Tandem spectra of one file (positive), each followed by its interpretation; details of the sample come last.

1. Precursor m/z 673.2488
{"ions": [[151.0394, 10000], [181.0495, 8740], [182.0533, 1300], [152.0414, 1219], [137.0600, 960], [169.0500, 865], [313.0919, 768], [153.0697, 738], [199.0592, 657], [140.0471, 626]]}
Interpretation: Ion C34H41O14+, likely [M+H]+ of C34H40O14; structure open. (p = 0.93). Retention 222 s.
Peak assignments: m/z 313.0919 C14H17O8+; m/z 199.0592 C9H11O5+; m/z 181.0495 C9H9O4+; m/z 169.0500 C8H9O4+; m/z 153.0697 C12H9+; m/z 151.0394 C8H7O3+; m/z 137.0600 C8H9O2+

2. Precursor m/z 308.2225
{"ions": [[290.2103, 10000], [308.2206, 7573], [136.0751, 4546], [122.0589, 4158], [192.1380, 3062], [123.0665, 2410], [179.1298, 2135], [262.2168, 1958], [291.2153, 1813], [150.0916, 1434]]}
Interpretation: Ion C18H30NO3+, likely [M+H]+ of C18H29NO3; structure open. Class: Pyridines and derivatives. (p = 0.96). Retention 234 s.
Peak assignments: m/z 308.2206 C18H30NO3+ (precursor); m/z 290.2103 C18H28NO2+; m/z 262.2168 C17H28NO+; m/z 192.1380 C12H18NO+; m/z 179.1298 C11H17NO+•; m/z 150.0916 C9H12NO+; m/z 136.0751 C8H10NO+; m/z 122.0589 C7H8NO+

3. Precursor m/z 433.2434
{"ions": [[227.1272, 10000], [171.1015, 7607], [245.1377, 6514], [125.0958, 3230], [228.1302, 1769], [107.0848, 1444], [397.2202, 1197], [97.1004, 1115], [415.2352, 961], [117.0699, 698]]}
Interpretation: Tentative composition C21H37O9+. Retention 262 s.
Peak assignments: m/z 397.2202 C21H33O7+; m/z 245.1377 C12H21O5+; m/z 227.1272 C12H19O4+; m/z 171.1015 C9H15O3+; m/z 125.0958 C8H13O+; m/z 117.0699 C9H9+; m/z 107.0848 C8H11+; m/z 97.1004 C7H13+

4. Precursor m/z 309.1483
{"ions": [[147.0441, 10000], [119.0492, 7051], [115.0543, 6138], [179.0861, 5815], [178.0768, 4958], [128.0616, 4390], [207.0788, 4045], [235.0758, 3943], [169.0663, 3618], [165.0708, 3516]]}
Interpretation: The ion is C20H21O3+. (p = 0.94). Retention 289 s.
Peak assignments: m/z 235.0758 C16H11O2+; m/z 179.0861 C14H11+; m/z 178.0768 C14H10+•; m/z 165.0708 C13H9+; m/z 147.0441 C9H7O2+; m/z 128.0616 C10H8+•; m/z 119.0492 C8H7O+; m/z 115.0543 C9H7+

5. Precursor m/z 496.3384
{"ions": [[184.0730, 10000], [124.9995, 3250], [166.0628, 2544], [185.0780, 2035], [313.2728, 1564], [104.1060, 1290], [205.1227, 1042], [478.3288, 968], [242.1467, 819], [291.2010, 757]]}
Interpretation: LPC 16:0, C24H50NO7P, [M+H]+; lysophosphatidylcholine by its class-specific fragments. Branching and the place of the chain on the backbone are not determined. Retention 339 s.
Peak assignments: m/z 478.3288 C24H49NO6P+; m/z 313.2728 C19H37O3+; m/z 205.1227 C13H17O2+; m/z 184.0730 C5H15NO4P+; m/z 166.0628 C5H13NO3P+; m/z 124.9995 C2H6O4P+; m/z 104.1060 C5H14NO+

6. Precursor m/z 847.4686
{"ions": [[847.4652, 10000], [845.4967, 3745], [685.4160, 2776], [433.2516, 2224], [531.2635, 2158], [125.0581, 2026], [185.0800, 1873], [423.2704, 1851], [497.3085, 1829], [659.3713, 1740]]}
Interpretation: Unassigned. Retention 360 s.

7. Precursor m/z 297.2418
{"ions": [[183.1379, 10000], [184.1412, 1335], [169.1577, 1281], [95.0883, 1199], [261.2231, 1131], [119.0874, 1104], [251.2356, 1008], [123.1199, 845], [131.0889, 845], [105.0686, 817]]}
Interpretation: The ion is C18H33O3+. (p = 0.98). Retention 367 s.
Peak assignments: m/z 251.2356 C17H31O+; m/z 183.1379 C11H19O2+; m/z 169.1577 C11H21O+

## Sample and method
Study organism: Homo sapiens
Instrument: maXis
Preparation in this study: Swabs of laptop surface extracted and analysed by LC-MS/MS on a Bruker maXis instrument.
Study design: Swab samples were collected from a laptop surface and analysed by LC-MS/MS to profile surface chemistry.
Run details: setting: laptop surface; material: laptop surface swab
Data set: laptop v3
Keywords: Laptop
